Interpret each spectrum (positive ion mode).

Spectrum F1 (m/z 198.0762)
106.0654,15 (C7H8N+ (loss of C2H4O4))
107.0495,89 (C7H7O+ hydroxybenzyl)
109.0287,6 (C6H5O2+ (piece *c1ccc(O)c(O)c1))
111.0445,77 (C6H7O2+ (piece *c1ccc(O)c(O)c1))
134.0603,20 (C8H8NO+ (loss of CH2O2 + H2O))
135.0444,100 (C8H7O2+ (loss of CH5NO2))
139.0394,63 (C7H7O3+ (loss of C2H5NO))
152.0710,82 (C8H10NO2+ (loss of CH2O2))
163.0392,7 (C9H7O3+ (loss of H2O + NH3))
Assignment: Level 2: dopa | C9H11NO4 | [M+H]+ | NC(Cc1ccc(O)c(O)c1)C(=O)O. (Organic acids and derivatives > Carboxylic acids and derivatives). It comes off at 1.5 min.

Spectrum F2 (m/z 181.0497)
91.0550,9 (C7H7+ (loss of C2H2O4))
107.0501,14 (C7H7O+ (loss of C2H2O3))
111.0443,100 (C6H7O2+ (loss of C3H2O2))
135.0442,21 (C8H7O2+ (loss of CH2O2))
139.0391,12 (C7H7O3+ (loss of C2H2O))
Assignment: Ion formula C9H9O4+; adduct and structure open. Confidence 1.00. It comes off at 1.5 min.

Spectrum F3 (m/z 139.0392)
60.9371,4
82.0739,7
84.9605,19
93.0338,62 (C6H5O+ (loss of CH2O2))
95.0861,6
96.0896,7
111.0443,100 (C6H7O2+ (loss of CO))
Assignment: Ion C7H7O3+, likely [M+H]+ of C7H6O3; structure open. Confidence 0.96. It comes off at 1.5 min.
Structure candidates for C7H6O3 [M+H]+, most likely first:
- 3,4-Dihydroxybenzaldehyde, O=Cc1ccc(O)c(O)c1 (23%)
- none of these (77%)

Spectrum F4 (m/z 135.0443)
77.0392,5 (C6H5+ (loss of C2H2O2))
79.0547,10 (C6H7+ (loss of C2O2))
84.9600,36
89.0388,64 (C7H5+ (loss of CH2O2))
91.0550,19 (C7H7+ (loss of CO2))
95.0500,52
105.0456,17
107.0494,100 (C7H7O+ (loss of CO))
135.0450,5 (precursor)
Assignment: Ion formula C8H7O2+; adduct and structure open. Confidence 1.00. It comes off at 1.5 min.

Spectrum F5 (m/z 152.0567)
107.0355,7
109.0511,13 (C4H5N4+ (loss of HNCO))
110.0351,94 (C4H4N3O+ (loss of CH2N2))
128.0456,41
134.0473,10
135.0303,98 (C5H3N4O+ (loss of NH3))
152.0569,100 (precursor)
Assignment: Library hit: guanine; C5H5N5O; [M+H]+; Nc1nc(=O)c2[nH]cnc2[nH]1. Class: Organoheterocyclic compounds / Imidazopyrimidines. It comes off at 4.0 min.

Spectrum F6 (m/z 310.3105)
81.0706,14 (C6H9+)
83.0862,28 (C6H11+)
91.0240,12
93.0705,22 (C7H9+)
95.0862,42 (C7H11+)
97.0655,16 (C6H9O+)
97.1016,100 (C7H13+)
100.0763,15 (C5H10NO+)
109.1021,25 (C8H13+)
121.1018,41 (C9H13+)
135.1181,13
149.1336,13
206.1146,13
242.2922,12
304.7683,13
Assignment: Ion C20H40NO+, likely [M+H]+ of C20H39NO; structure open. Confidence 0.94. It comes off at 11.2 min.

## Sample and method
MS platform: Thermo Fusion
Run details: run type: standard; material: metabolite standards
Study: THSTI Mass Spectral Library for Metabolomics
Tags: metabolomics, standards
Repository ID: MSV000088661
